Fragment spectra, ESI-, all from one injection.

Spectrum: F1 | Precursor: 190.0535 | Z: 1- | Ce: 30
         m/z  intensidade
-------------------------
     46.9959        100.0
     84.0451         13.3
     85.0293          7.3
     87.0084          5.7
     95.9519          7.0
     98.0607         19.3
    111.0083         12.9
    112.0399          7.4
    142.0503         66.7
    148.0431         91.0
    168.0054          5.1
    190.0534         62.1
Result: C7H13NO3S, seen as [M-H]-. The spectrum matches N-acetyl-dl-methionine, N(C(C)=O)C(CCSC)C(=O)O (MSI level 2). Class: Carboxylic acids and derivatives. Retention 52 s.
Annotated peaks: 46.9959 = CH3S-; 84.0451 = C4H6NO-; 98.0607 = C5H8NO-; 112.0399 = C5H6NO2-; 142.0503 = C6H8NO3-; 148.0431 = C5H10NO2S-; 190.0534 = C7H12NO3S- (precursor)

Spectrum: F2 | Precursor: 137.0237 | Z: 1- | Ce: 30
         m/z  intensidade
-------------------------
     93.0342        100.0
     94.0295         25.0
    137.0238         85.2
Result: Composition C7H5O3-; not identified further. Possibly formed in the source. Confidence 1.00. Retention 54 s.
Annotated peaks: 93.0342 = C6H5O-; 137.0238 = C7H5O3- (precursor)

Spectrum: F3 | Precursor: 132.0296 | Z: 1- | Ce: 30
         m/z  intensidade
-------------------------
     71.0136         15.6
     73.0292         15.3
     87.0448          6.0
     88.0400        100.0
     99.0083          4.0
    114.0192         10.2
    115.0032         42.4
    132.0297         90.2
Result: Composition C4H6NO4-; not identified further. Confidence 1.00. Retention 53 s.
Annotated peaks: 71.0136 = C3H3O2-; 73.0292 = C3H5O2-; 88.0400 = C3H6NO2-; 114.0192 = C4H4NO3-; 115.0032 = C4H3O4-; 132.0297 = C4H6NO4- (precursor)

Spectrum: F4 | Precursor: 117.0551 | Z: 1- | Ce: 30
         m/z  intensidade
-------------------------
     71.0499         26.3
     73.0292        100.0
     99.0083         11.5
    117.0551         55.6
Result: Composition C5H9O3-; not identified further. Confidence 1.00. Retention 52 s.
Annotated peaks: 71.0499 = C4H7O-; 73.0292 = C3H5O2-; 117.0551 = C5H9O3- (precursor)

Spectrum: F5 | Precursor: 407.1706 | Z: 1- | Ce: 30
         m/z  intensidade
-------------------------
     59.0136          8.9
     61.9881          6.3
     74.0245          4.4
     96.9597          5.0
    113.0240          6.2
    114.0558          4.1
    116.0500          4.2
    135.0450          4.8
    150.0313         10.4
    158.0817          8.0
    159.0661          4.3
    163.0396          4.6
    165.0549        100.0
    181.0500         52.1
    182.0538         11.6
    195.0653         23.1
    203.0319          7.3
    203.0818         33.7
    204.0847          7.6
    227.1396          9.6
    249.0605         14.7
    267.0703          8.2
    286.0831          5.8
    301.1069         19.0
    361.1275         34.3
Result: Composition C22H23N4O4-; not identified further. Likely class: Indoles and derivatives. This ion alone may not settle the call. Confidence 0.98. Retention 53 s.
Annotated peaks: 59.0136 = C2H3O2-; 74.0245 = C2H4NO2-; 113.0240 = C5H5O3-; 114.0558 = C5H8NO2-; 116.0500 = C8H6N-; 135.0450 = C8H7O2-; 150.0313 = C8H6O3-•; 158.0817 = C7H12NO3-; 163.0396 = C9H7O3-; 165.0549 = C9H9O3-; 181.0500 = C9H9O4-; 195.0653 = C10H11O4-; 203.0818 = C11H11N2O2-; 286.0831 = C14H12N3O4-

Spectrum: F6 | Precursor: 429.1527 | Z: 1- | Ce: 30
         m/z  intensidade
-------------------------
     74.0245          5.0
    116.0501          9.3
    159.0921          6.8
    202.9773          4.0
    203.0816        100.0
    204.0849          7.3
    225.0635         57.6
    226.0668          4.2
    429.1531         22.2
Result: [2M+Na-2H]- of Tryptophan (C11H12N2O2); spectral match. NC(Cc1c[nH]c2ccccc12)C(=O)O. (Organoheterocyclic compounds > Indoles and derivatives). Retention 52 s.
Annotated peaks: 116.0501 = C8H6N-; 159.0921 = C10H11N2-; 203.0816 = C11H11N2O2-; 225.0635 = C11H10N2NaO2-; 429.1531 = C22H22N4NaO4- (precursor)

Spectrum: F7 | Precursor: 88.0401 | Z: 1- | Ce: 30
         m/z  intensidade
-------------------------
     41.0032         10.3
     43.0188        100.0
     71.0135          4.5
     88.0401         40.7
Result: Composition C3H6NO2-; not identified further. Confidence 1.00. Retention 54 s.
Annotated peaks: 41.0032 = C2HO-; 43.0188 = C2H3O-; 71.0135 = C3H3O2-; 88.0401 = C3H6NO2- (precursor)

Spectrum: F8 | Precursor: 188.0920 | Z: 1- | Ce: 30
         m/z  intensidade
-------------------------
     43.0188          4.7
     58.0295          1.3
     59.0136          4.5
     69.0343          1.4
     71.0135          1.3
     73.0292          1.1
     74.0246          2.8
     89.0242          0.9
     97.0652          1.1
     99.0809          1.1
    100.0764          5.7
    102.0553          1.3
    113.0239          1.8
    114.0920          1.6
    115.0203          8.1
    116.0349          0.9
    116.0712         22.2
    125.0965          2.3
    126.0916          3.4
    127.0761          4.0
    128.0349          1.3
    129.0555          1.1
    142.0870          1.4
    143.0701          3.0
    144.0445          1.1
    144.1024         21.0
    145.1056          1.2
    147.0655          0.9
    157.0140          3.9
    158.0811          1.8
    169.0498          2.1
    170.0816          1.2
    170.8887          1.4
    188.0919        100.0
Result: Composition C8H14NO4-; not identified further. Confidence 1.00. Retention 52 s.
Annotated peaks: 43.0188 = C2H3O-; 58.0295 = C2H4NO-; 59.0136 = C2H3O2-; 69.0343 = C4H5O-; 71.0135 = C3H3O2-; 73.0292 = C3H5O2-; 74.0246 = C2H4NO2-; 89.0242 = C3H5O3-; 97.0652 = C6H9O-; 99.0809 = C6H11O-; 100.0764 = C5H10NO-; 102.0553 = C4H8NO2-; 113.0239 = C5H5O3-; 114.0920 = C6H12NO-; 116.0349 = C4H6NO3-; 116.0712 = C5H10NO2-; 126.0916 = C7H12NO-; 127.0761 = C7H11O2-; 128.0349 = C5H6NO3-; 129.0555 = C6H9O3-; 142.0870 = C7H12NO2-; 143.0701 = C7H11O3-; 144.1024 = C7H14NO2-; 147.0655 = C6H11O4-; 158.0811 = C7H12NO3-; 170.0816 = C8H12NO3-; 188.0919 = C8H14NO4- (precursor)

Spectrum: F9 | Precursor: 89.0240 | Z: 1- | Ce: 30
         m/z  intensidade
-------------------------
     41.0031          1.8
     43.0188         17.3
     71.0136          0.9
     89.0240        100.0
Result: Composition C3H5O3-; not identified further. Possibly formed in the source. Confidence 1.00. Retention 54 s.
Annotated peaks: 41.0031 = C2HO-; 43.0188 = C2H3O-; 71.0136 = C3H3O2-; 89.0240 = C3H5O3- (precursor)

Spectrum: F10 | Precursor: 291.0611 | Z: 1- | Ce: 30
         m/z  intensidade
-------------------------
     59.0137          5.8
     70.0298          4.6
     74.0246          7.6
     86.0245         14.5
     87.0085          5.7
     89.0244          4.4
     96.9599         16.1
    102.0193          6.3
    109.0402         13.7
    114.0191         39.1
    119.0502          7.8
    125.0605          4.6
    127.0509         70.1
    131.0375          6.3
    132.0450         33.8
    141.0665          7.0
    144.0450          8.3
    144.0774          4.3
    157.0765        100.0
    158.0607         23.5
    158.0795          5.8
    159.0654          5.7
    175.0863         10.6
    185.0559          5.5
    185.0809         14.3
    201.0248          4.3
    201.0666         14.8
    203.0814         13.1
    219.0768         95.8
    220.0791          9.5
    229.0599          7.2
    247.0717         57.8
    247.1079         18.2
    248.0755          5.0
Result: Likely formula C13H12N2O6 ([M-H]-, ion C13H11N2O6-). Confidence 0.94. Retention 54 s.
Annotated peaks: 59.0137 = C2H3O2-; 70.0298 = C3H4NO-; 74.0246 = C2H4NO2-; 86.0245 = C3H4NO2-; 87.0085 = C3H3O3-; 89.0244 = C3H5O3-; 102.0193 = C3H4NO3-; 109.0402 = C5H5N2O-; 114.0191 = C4H4NO3-; 119.0502 = C8H7O-; 127.0509 = C5H7N2O2-; 132.0450 = C8H6NO-; 144.0450 = C9H6NO-; 157.0765 = C10H9N2-; 158.0607 = C10H8NO-; 175.0863 = C10H11N2O-; 201.0666 = C11H9N2O2-; 203.0814 = C11H11N2O2-; 219.0768 = C11H11N2O3-; 247.0717 = C12H11N2O4-

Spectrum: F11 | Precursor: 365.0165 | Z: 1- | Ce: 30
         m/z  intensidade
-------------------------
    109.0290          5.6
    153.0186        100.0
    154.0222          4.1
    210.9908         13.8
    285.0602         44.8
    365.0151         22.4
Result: Likely formula C12H14O11S ([M-H]-, ion C12H13O11S-). Confidence 0.98. Retention 53 s.
Annotated peaks: 109.0290 = C6H5O2-; 153.0186 = C7H5O4-; 210.9908 = C5H7O7S-; 285.0602 = C12H13O8-; 365.0151 = C12H13O11S- (precursor)

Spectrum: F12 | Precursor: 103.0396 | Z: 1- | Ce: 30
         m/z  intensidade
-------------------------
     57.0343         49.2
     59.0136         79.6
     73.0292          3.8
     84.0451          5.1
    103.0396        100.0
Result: Composition C4H7O3-; not identified further. Confidence 1.00. Retention 54 s.
Annotated peaks: 57.0343 = C3H5O-; 59.0136 = C2H3O2-; 73.0292 = C3H5O2-; 103.0396 = C4H7O3- (precursor)

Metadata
Species: Medicago sativa (alfalfa silage)
MS platform: Thermo Orbitrap Exploris 120
Study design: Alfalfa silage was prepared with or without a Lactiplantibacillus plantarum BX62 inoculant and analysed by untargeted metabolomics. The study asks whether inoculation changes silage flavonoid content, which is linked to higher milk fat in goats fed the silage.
Material: alfalfa silage
Method: negative mode
Treatment: no inoculation (water spray control)
Run details: factor: No inoculation; sample source: CK Silage
Data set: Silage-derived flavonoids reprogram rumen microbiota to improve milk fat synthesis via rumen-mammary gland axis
